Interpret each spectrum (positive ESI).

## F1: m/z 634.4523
STRONG [above 20% of base peak]:
634.4523 [C33H64NO10+ (precursor)] / 133.0855 / 617.4240 [C33H61O10+] / 89.0590 [C4H9O2+]
WEAK [below 20%]:
291.2335 / 247.2063 [C17H27O+] / 557.3303 / 165.0927 / 177.1137 / 85.1005 [C6H13+] / 121.0643 [C8H9O+] / 497.3076 / 257.2273 [C19H29+] / 221.1364 [C10H21O5+] / 147.1184 / 631.4432 / 147.0821 / 618.4329
What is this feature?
The ion is C33H64NO10+. tR 6.4 min.

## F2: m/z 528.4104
STRONG [above 20% of base peak]:
528.4108 [C26H58NO9+ (precursor)] / 511.3841 [C26H55O9+] / 89.0597 [C4H9O2+] / 525.2691 / 133.0856 / 526.2680
WEAK [below 20%]:
177.1103 / 371.2254 [C16H35O9+] / 512.3853 / 490.3176 / 465.2461 / 85.1005 [C6H13+] / 476.8383 / 203.1807 / 466.2469 / 406.2348 / 147.1156 [C11H15+] / 229.2175
Best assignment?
Likely formula C26H54O9 ([M+NH4]+, ion C26H58NO9+). Class: Organooxygen compounds. tR 5.9 min.
Candidates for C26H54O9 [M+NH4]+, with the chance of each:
  45% CCCCCCCCCCOCCOCCOCCOCCOCCOCCOCCOCCO
  5% CC(C)CCCCCCCOCCOCCOCCOCCOCCOCCOCCOCCO
  4% CCCCCC(CCC)COCCOCCOCCOCCOCCOCCOCCOCCO
  46% not listed

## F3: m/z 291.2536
STRONG [above 20% of base peak]:
89.0595 / 151.0956 [C6H15O4+] / 291.2551 [C16H35O4+ (precursor)]
WEAK [below 20%]:
85.1013 [C6H13+] / 141.1630 [C10H21+] / 133.0849 / 107.0675 / 99.1160 [C7H15+] / 152.0964 / 210.0807 / 83.0859 [C6H11+] / 153.1320 / 280.9222 / 220.8825 / 230.2451 / 280.0257 / 211.0972 / 159.9890
Identity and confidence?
Likely formula C16H34O4 ([M+H]+, ion C16H35O4+). Class: Organooxygen compounds. tR 5.8 min.
Candidates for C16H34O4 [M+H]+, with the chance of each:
  30% 2-[2-(2-decoxyethoxy)ethoxy]ethanol, CCCCCCCCCCOCCOCCOCCO
  16% 2-[2-[2-(8-methylnonoxy)ethoxy]ethoxy]ethanol, CC(C)CCCCCCCOCCOCCOCCO
  6% 2-[2-[2-(7-methylnonoxy)ethoxy]ethoxy]ethanol, CCC(C)CCCCCCOCCOCCOCCO
  6% 2-[2-[2-(3-methylnonoxy)ethoxy]ethoxy]ethanol, CCCCCCC(C)CCOCCOCCOCCO
  42% not listed

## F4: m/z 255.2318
STRONG [above 20% of base peak]:
237.2212 [C16H29O+] / 219.2097 [C16H27+] / 139.1115 [C9H15O+] / 83.0853 [C6H11+] / 153.1258 / 111.1140 / 85.1007 [C6H13+] / 121.1002 [C9H13+] / 107.0853 [C8H11+] / 163.1467 / 135.1149 / 97.1010 [C7H13+] / 111.0810 [C7H11O+] / 125.0948 [C8H13O+] / 97.0637 [C6H9O+] / 149.1314 / 95.0880 / 199.1704
Which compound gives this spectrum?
The ion is C16H31O2+. tR 5.8 min.

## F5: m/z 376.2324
STRONG [above 20% of base peak]:
239.1646 [C14H23O3+] / 299.1862 [C16H27O5+] / 161.1316 [C12H17+] / 121.1004 [C9H13+] / 179.1423 [C12H19O+] / 301.1660
WEAK [below 20%]:
240.1676 / 300.1895 / 125.0972 / 135.1174 [C10H15+] / 376.2372 / 183.1032 / 79.0541 [C6H7+] / 119.0824 / 180.1470 / 105.0710 / 139.1119 [C9H15O+] / 237.1498
Identity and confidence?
Likely formula C18H30O7 ([M+NH4]+, ion C18H34NO7+). tR 4.7 min.

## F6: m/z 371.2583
STRONG [above 20% of base peak]:
371.2596 [C24H35O3+ (precursor)] / 325.2534 [C23H33O+] / 353.2488 [C24H33O2+] / 147.1151
WEAK [below 20%]:
145.1000 [C11H13+] / 213.1656 / 199.1499 / 307.2422 [C23H31+] / 355.2608 / 131.0876 / 157.1002 [C12H13+] / 326.2562 / 133.0991 / 243.1418 / 201.1617 / 175.1487 [C13H19+] / 197.1274 / 173.1325 [C13H17+]
Identity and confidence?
The ion is C24H35O3+. Class: Steroids and steroid derivatives. tR 5.1 min.
Candidates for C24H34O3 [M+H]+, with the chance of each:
  10% CC(CCC(=O)O)C1CCC2C3C=CC4C=CCCC4(C)C3CC(=O)C12C (in silico)
  4% 3-Oxo-5beta-chola-8(14),11-dien-24-oic Acid, CC(CCC(=O)O)C1CCC2=C3CCC4CC(=O)CCC4(C)C3C=CC21C
  86% not listed

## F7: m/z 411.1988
STRONG [above 20% of base peak]:
411.2000 [C19H32NaO8+ (precursor)]
WEAK [below 20%]:
351.1768 [C17H28NaO6+] / 409.2186 / 149.1313 [C11H17+] / 291.1578 / 349.1953 / 119.0854 [C9H11+] / 352.1802 / 231.1411 / 121.1029 / 368.1998 / 85.0645 [C5H9O+] / 107.0850 [C8H11+] / 189.9610 / 150.1391 / 289.1791 [C18H25O3+] / 351.2128 / 406.7537
Which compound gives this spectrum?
Likely formula C19H32O8 ([M+Na]+, ion C19H32NaO8+). Class: Carboxylic acids and derivatives. tR 5.1 min.

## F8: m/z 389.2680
STRONG [above 20% of base peak]:
371.2577 [C24H35O3+] / 325.2530 [C23H33O+] / 373.2728 / 309.2563 [C23H33+] / 372.2604 / 355.2626 / 147.1171 [C11H15+]
WEAK [below 20%]:
145.1018 [C11H13+] / 353.2470 [C24H33O2+] / 326.2562 / 159.1159 [C12H15+] / 337.2508 / 199.1477 [C15H19+] / 133.0989 / 213.1617 / 389.2675 [C24H37O4+ (precursor)] / 197.1310 [C15H17+] / 307.2370
What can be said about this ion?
The ion is C24H37O4+. Class: Steroids and steroid derivatives. tR 5.1 min.

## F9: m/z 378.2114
STRONG [above 20% of base peak]:
121.1003 [C9H13+] / 301.1633 [C15H25O6+] / 93.0692 [C7H9+] / 299.1865 [C16H27O5+] / 239.1633 [C14H23O3+]
WEAK [below 20%]:
79.0532 [C6H7+] / 179.1445 / 161.1336 / 181.1215 [C11H17O2+] / 302.1689 / 241.1452 / 135.1172 [C10H15+] / 122.1048 / 119.0848 [C9H11+] / 237.1502 / 139.1101 / 319.1517 / 133.1007
Which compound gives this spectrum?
Likely formula C17H28O8 ([M+NH4]+, ion C17H32NO8+). Class: Carboxylic acids and derivatives. tR 4.6 min.
Candidates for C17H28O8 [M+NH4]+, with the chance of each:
  14% [5-acetyloxy-3,3-bis(2-acetyloxyethyl)pentyl] acetate, CC(=O)OCCC(CCOC(C)=O)(CCOC(C)=O)CCOC(C)=O
  11% 4,6,8-triacetyloxynonan-2-yl acetate, CC(=O)OC(C)CC(CC(CC(C)OC(C)=O)OC(C)=O)OC(C)=O
  6% [(2R,3R,4R,5S)-3,4,5-triacetyloxynonan-2-yl] acetate, CCCCC(OC(C)=O)C(OC(C)=O)C(OC(C)=O)C(C)OC(C)=O
  3% CC(=O)OCC(CCCCCC(COC(C)=O)OC(C)=O)OC(C)=O (in silico)
  66% not listed

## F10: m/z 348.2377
STRONG [above 20% of base peak]:
151.1482 [C11H19+] / 199.1681 [C12H23O2+] / 95.0854 [C7H11+] / 271.1896 [C15H27O4+] / 211.1695 [C13H23O2+] / 109.1002 [C8H13+] / 81.0699 [C6H9+]
WEAK [below 20%]:
152.1516 / 96.0877 / 272.1927 / 99.0802 [C6H11O+] / 171.1363 / 212.1696 / 346.3366 / 270.2076 / 271.1489 / 171.1084 / 200.1721
Identity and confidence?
Likely formula C17H30O6 ([M+NH4]+, ion C17H34NO6+). tR 5.5 min.
Candidates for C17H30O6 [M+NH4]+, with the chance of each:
  15% CCCCCCCCC(OC(C)=O)C(COC(C)=O)OC(C)=O (in silico)
  9% 2,2-bis(acetyloxymethyl)nonyl acetate, CCCCCCCC(COC(C)=O)(COC(C)=O)COC(C)=O
  5% (3,7-diacetyloxy-2,8-dimethylnonan-5-yl) acetate, CC(=O)OC(CC(OC(C)=O)C(C)C)CC(OC(C)=O)C(C)C
  71% not listed

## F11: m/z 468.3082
STRONG [above 20% of base peak]:
327.2888 [C20H39O3+] / 468.3098 [C22H47NO7P+ (precursor)]
WEAK [below 20%]:
450.3000 / 328.2914 / 296.2962 / 347.2223 / 451.3026 / 353.1642 / 407.2416 / 85.1002 [C6H13+] / 175.0888 / 177.1165 / 173.0186 / 287.1979 / 83.0836 / 135.1164 / 227.1987 / 345.1938
Identity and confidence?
lysophosphatidylethanolamine; LPE 17:0; C22H46NO7P; [M+H]+. Branching and the place of the chain on the backbone are not determined. tR 6.1 min.

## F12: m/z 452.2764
STRONG [above 20% of base peak]:
452.2786 [C21H43NO7P+ (precursor)] / 311.2564 [C19H35O3+] / 430.1995 / 434.2736 / 171.1375 [C10H19O2+] / 391.2063 / 405.1693 / 333.2020 / 312.2684 / 95.0853 [C7H11+]
WEAK [below 20%]:
280.2582 / 331.1855 [C13H32O7P+] / 234.1410 / 311.2000 / 187.1485 [C14H19+] / 401.1183 / 129.0754 / 241.0736
Annotation?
Level 3: LPE 16:1 | C21H42NO7P | [M+H]+. Double-bond position and branching are not determined. tR 5.5 min.

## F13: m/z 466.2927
STRONG [above 20% of base peak]:
199.1690 [C12H23O2+] / 325.2754 / 466.2941 [C22H45NO7P+ (precursor)]
WEAK [below 20%]:
419.1788 / 385.2985 / 276.9946 / 420.1869 / 437.1889 / 133.0866 / 448.2813 [C22H43NO6P+] / 200.1723 / 294.2769 [C19H36NO+] / 151.1103 / 449.2868 / 85.0990 / 435.1512 / 451.2950 / 438.1916
Best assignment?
[M+H]+ of LPE 17:1, C22H44NO7P (rule-based lipid annotation). tR 5.7 min.

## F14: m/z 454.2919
STRONG [above 20% of base peak]:
313.2733 [C19H37O3+] / 199.1703
WEAK [below 20%]:
314.2778 / 437.3149 / 200.1716 / 439.3172 / 315.2830 / 452.2336 / 95.0864 / 282.2792 / 451.2245 / 89.0587 / 438.3154 / 109.1017
Best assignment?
Lipid: LPE 16:0 (C21H44NO7P, [M+H]+). tR 5.7 min.

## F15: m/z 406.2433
STRONG [above 20% of base peak]:
149.1320 [C11H17+] / 329.1969 [C17H29O6+] / 327.2142 [C18H31O5+]
WEAK [below 20%]:
189.1642 [C14H21+] / 93.0698 [C7H9+] / 107.0849 [C8H11+] / 150.1357 / 121.1016 [C9H13+] / 330.1988 / 269.1717 / 267.1951 [C16H27O3+] / 349.1999 / 209.1535 [C13H21O2+] / 207.1739 [C14H23O+] / 79.0541 [C6H7+] / 190.1628 / 406.2437 [C19H36NO8+ (precursor)] / 225.1936
What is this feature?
Likely formula C19H32O8 ([M+NH4]+, ion C19H36NO8+). Class: Carboxylic acids and derivatives. tR 5.2 min.

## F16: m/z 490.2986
STRONG [above 20% of base peak]:
175.1477 [C13H19+] / 413.2516 [C22H37O7+] / 415.2321 [C21H35O8+] / 353.2352 [C23H31NO2+•] / 133.1006
WEAK [below 20%]:
119.0859 [C9H11+] / 293.2096 [C18H29O3+] / 355.2121 [C19H31O6+] / 215.1778 [C16H23+] / 121.1021 / 161.1346 / 419.1805 / 231.1716 / 135.1169 [C10H15+] / 235.1700 [C15H23O2+] / 234.1951 / 444.1477 / 421.1357
What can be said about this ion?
The ion is C24H44NO9+. tR 5.4 min.

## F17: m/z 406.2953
STRONG [above 20% of base peak]:
149.1327 [C11H17+] / 371.2592 [C24H35O3+] / 389.2664 [C24H37O4+] / 269.1736 [C15H25O4+] / 329.1941 / 107.0849 [C8H11+] / 209.1530 [C13H21O2+] / 372.2601 / 147.1192 / 325.2533 [C23H33O+] / 326.2561
WEAK [below 20%]:
353.2474 [C24H33O2+] / 93.0681 / 390.2722 / 161.1323 [C12H17+] / 330.2006 / 95.0845 [C7H11+] / 121.1021
Which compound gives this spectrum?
Likely formula C24H36O4 ([M+NH4]+, ion C24H40NO4+). Class: Steroids and steroid derivatives. tR 5.1 min.
Candidates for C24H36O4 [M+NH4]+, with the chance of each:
  30% 3,12-Diketocholanic acid, CC(CCC(=O)O)C1CCC2C3CCC4CC(=O)CCC4(C)C3CC(=O)C12C
  4% 3,7-Diketocholanic acid, CC(CCC(=O)O)C1CCC2C3C(=O)CC4CC(=O)CCC4(C)C3CCC12C
  66% not listed

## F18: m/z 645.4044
STRONG [above 20% of base peak]:
143.1067 [C8H15O2+] / 133.0849 / 89.0578
WEAK [below 20%]:
177.1090 / 199.1316 [C11H19O3+] / 645.4106 [C30H61O14+ (precursor)] / 124.0804 / 87.0466 / 221.1385 [C10H21O5+] / 275.1847 [C14H27O5+] / 243.1785 / 188.1048 / 144.1065 / 283.1716 / 349.1129 [C14H21O10+] / 186.1207 / 236.1506 / 527.3154
Which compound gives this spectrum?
The ion is C30H61O14+. tR 4.4 min.

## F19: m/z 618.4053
STRONG [above 20% of base peak]:
143.1063 [C8H15O2+] / 618.4083 [C28H60NO13+ (precursor)] / 133.0849 / 540.0096
WEAK [below 20%]:
601.3759 [C28H57O13+] / 245.9362 / 393.9690 / 413.9767 / 331.9506 / 477.9876 / 289.9446 / 287.9493 / 89.0588 [C4H9O2+] / 243.9371 / 455.9860 / 415.9704 / 247.9332 / 475.9918
What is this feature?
Likely formula C28H56O13 ([M+NH4]+, ion C28H60NO13+). tR 4.4 min.
Candidates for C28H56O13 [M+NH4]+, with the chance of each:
  28% CCCCCC(=O)OCCOCCOCCOCCOCCOCCOCCOCCOCCOCCOCCO
  13% CCC(C)(C)C(=O)OCCOCCOCCOCCOCCOCCOCCOCCOCCOCCOCCO
  59% not listed

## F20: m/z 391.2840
STRONG [above 20% of base peak]:
373.2741 [C24H37O3+] / 355.2635 [C24H35O2+] / 309.2572 [C23H33+] / 391.2848 [C24H39O4+ (precursor)] / 374.2773 / 356.2682 / 337.2519 [C24H33O+]
WEAK [below 20%]:
145.1010 [C11H13+] / 310.2596 / 199.1484 [C15H19+] / 149.1318 [C11H17+] / 327.2682 [C23H35O+] / 215.1794 [C16H23+] / 213.1635 [C16H21+] / 201.1658 / 147.1174 / 121.1009 / 338.2563
Annotation?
[M+H]+ of C24H38O4. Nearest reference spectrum 12-Ketolithocholic acid, CC(CCC(=O)O)C1CCC2C3CCC4CC(O)CCC4(C)C3CC(=O)C12C; the fit is partial, so an isomer is as likely. Belongs to Steroids and steroid derivatives. tR 5.1 min.

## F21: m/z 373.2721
STRONG [above 20% of base peak]:
355.2637 [C24H35O2+] / 309.2572 [C23H33+] / 373.2722 [C24H37O3+ (precursor)] / 145.0989 / 199.1477 [C15H19+] / 185.1326 [C14H17+] / 215.1782 [C16H23+] / 133.1027 / 161.1320 [C12H17+] / 356.2708 [C24H36O2+•] / 95.0832 / 146.1027 / 227.1777 [C17H23+]
WEAK [below 20%]:
149.1304 / 337.2538 [C24H33O+] / 239.1647 [C14H23O3+] / 191.1098 / 121.1022
Identity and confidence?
The ion is C24H37O3+. Class: Steroids and steroid derivatives. tR 5.1 min.
Candidates, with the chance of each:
  9% CC(C=CC(=O)O)C1CCC2C3CCC4CCCCC4(C)C3CC(=O)C12C as [M+H]+
  5% 12-Ketolithocholic acid, CC(CCC(=O)O)C1CCC2C3CCC4CC(O)CCC4(C)C3CC(=O)C12C as [M+H-H2O]+
  86% not listed

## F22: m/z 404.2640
STRONG [above 20% of base peak]:
327.2173 [C18H31O5+] / 149.1318 [C11H17+] / 267.1962 [C16H27O3+] / 189.1622 [C14H21+] / 207.1752 [C14H23O+] / 329.1940 [C17H29O6+] / 133.1001
WEAK [below 20%]:
107.0858 [C8H11+] / 328.2206 / 190.1652 / 269.1753 [C15H25O4+] / 205.1618 / 209.1540 [C13H21O2+] / 79.0540 [C6H7+] / 265.1837 / 93.0726 / 121.0987 / 147.1151
Best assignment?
Likely formula C20H34O7 ([M+NH4]+, ion C20H38NO7+). tR 5.2 min.

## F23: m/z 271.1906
STRONG [above 20% of base peak]:
95.0846 [C7H11+] / 151.1462
WEAK [below 20%]:
109.1012 [C8H13+] / 81.0704 [C6H9+] / 169.1565 / 152.1546 / 271.1903 [C15H27O4+ (precursor)] / 96.0882 / 228.2287 / 157.0903 / 97.1004 [C7H13+] / 236.2026
What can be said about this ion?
Likely formula C15H26O4 ([M+H]+, ion C15H27O4+). tR 5.5 min.
Candidates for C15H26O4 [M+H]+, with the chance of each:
  8% [(Z)-2-acetyloxyundec-5-enyl] acetate, CCCCCC=CCCC(COC(C)=O)OC(C)=O
  4% CC(=O)OCCC1C(C)(C)CCCC1(C)OC(C)=O
  3% CCCCCC=CCC(CCOC(C)=O)OC(C)=O (in silico)
  85% not listed

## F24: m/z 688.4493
STRONG [above 20% of base peak]:
199.1688 [C12H23O2+] / 688.4470 [C32H66NO14+ (precursor)]
WEAK [below 20%]:
200.1730 / 671.4258 / 89.0584 / 345.2257 / 103.0370 / 133.0854
What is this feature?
Likely formula C32H62O14 ([M+NH4]+, ion C32H66NO14+). Class: Carboxylic acids and derivatives. tR 5.6 min.
Candidates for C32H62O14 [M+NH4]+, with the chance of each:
  50% CCCCCCCCCC(=O)OCCOCCOCCOCCOCCOCCOCCOCCOCCOCCOCC(=O)O
  5% CCCCCCCCCC(=O)OCCOC(=O)COCCOCCOCCOCCOCCOCCOCCOCCOCCO (in silico)
  45% not listed

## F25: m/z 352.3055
STRONG [above 20% of base peak]:
195.1234 [C8H19O5+] / 335.2797 [C18H39O5+] / 89.0577 / 133.0851
WEAK [below 20%]:
336.2817 / 196.1245 / 85.1001 [C6H13+] / 141.1629 [C10H21+] / 177.1211 / 151.1510 / 95.0843 [C7H11+] / 291.1972 / 151.0754 / 107.0671 / 178.1143 / 293.1726 / 350.1820 / 160.0872
Annotation?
Likely formula C18H38O5 ([M+NH4]+, ion C18H42NO5+). Class: Organooxygen compounds. tR 5.8 min.
Candidates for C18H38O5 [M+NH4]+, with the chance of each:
  49% 2-[2-[2-(2-decoxyethoxy)ethoxy]ethoxy]ethanol, CCCCCCCCCCOCCOCCOCCOCCO
  6% 2-[2-[2-[2-(2-methylnonoxy)ethoxy]ethoxy]ethoxy]ethanol, CCCCCCCC(C)COCCOCCOCCOCCO
  6% 2-[2-[2-[2-(8-methylnonoxy)ethoxy]ethoxy]ethoxy]ethanol, CC(C)CCCCCCCOCCOCCOCCOCCO
  4% 2-[2-[2-[2-(2-propylheptoxy)ethoxy]ethoxy]ethoxy]ethanol, CCCCCC(CCC)COCCOCCOCCOCCO
  35% not listed

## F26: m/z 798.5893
STRONG [above 20% of base peak]:
391.2858 / 413.2678 [C26H37O4+] / 373.2736 [C24H37O3+] / 355.2637 [C24H35O2+] / 408.3100 [C24H42NO4+] / 309.2602 / 392.2845
WEAK [below 20%]:
374.2794 / 409.3158 / 356.2653 / 337.2540 [C24H33O+] / 414.2699 / 310.2634 / 393.2943 / 338.2512 [C16H36NO6+] / 199.1479 [C15H19+] / 185.1309 [C14H17+] / 145.1015 [C11H13+]
Which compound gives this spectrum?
The ion is C48H80NO8+. Another ion of the same compound would help confirm this. tR 5.0 min.

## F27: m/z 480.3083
STRONG [above 20% of base peak]:
339.2877 [C21H39O3+] / 480.3101 [C23H47NO7P+ (precursor)]
WEAK [below 20%]:
340.2914 / 462.2977 [C23H45NO6P+] / 308.2950 [C20H38NO+] / 89.0592 [C4H9O2+] / 216.0612 / 467.3548 / 133.0852 / 419.2648 / 463.2980 / 432.8193 / 229.2192 / 265.2571 / 327.2012 / 87.0428 / 142.0254 / 309.2944
What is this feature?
[M+H]+ of LPE 18:1, C23H46NO7P (rule-based lipid annotation). The chain is known only by its carbons and double bonds. tR 5.9 min.

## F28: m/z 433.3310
STRONG [above 20% of base peak]:
433.3291 [C27H45O4+ (precursor)] / 255.2112 [C19H27+] / 273.2210 [C19H29O+] / 415.3217 [C27H43O3+]
WEAK [below 20%]:
227.2006 [C14H27O2+] / 274.2244 / 416.3220 / 256.2177 [C19H28+•] / 357.2772 [C24H37O2+] / 145.1024 / 173.1317 [C13H17+] / 133.0989 / 161.1329 [C12H17+] / 131.0849 [C10H11+] / 159.1143 / 417.3199 / 147.1168 [C11H15+] / 113.0601 [C6H9O2+]
What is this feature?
The ion is C27H45O4+. tR 6.4 min.

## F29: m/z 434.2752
STRONG [above 20% of base peak]:
177.1627 [C13H21+] / 357.2274 [C19H33O6+] / 297.2055 [C17H29O4+] / 121.1002 [C9H13+] / 237.1844 [C15H25O2+] / 135.1172 [C10H15+]
WEAK [below 20%]:
95.0854 [C7H11+] / 298.2086 / 107.0860 [C8H11+] / 81.0690 [C6H9+] / 178.1669 / 358.2283 / 199.1698 [C12H23O2+] / 238.1887 / 355.2479 [C20H35O5+] / 79.0529 / 217.1939 [C16H25+] / 149.1345
What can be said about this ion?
Likely formula C21H36O8 ([M+NH4]+, ion C21H40NO8+). Class: Carboxylic acids and derivatives. tR 5.7 min.
Candidates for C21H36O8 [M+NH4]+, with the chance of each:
  8% [7-acetyloxy-4,4-bis(3-acetyloxypropyl)heptyl] acetate, CC(=O)OCCCC(CCCOC(C)=O)(CCCOC(C)=O)CCCOC(C)=O
  5% [(2S,3S,4R)-2,3,4-triacetyloxytridecyl] acetate, CCCCCCCCCC(OC(C)=O)C(OC(C)=O)C(COC(C)=O)OC(C)=O
  87% not listed

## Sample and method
Organism: Homo sapiens
MS platform: maXis
Study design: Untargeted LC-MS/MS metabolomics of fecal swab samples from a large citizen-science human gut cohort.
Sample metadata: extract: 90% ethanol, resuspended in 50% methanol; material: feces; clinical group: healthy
Dataset: AmericanGut3K dataset
MassIVE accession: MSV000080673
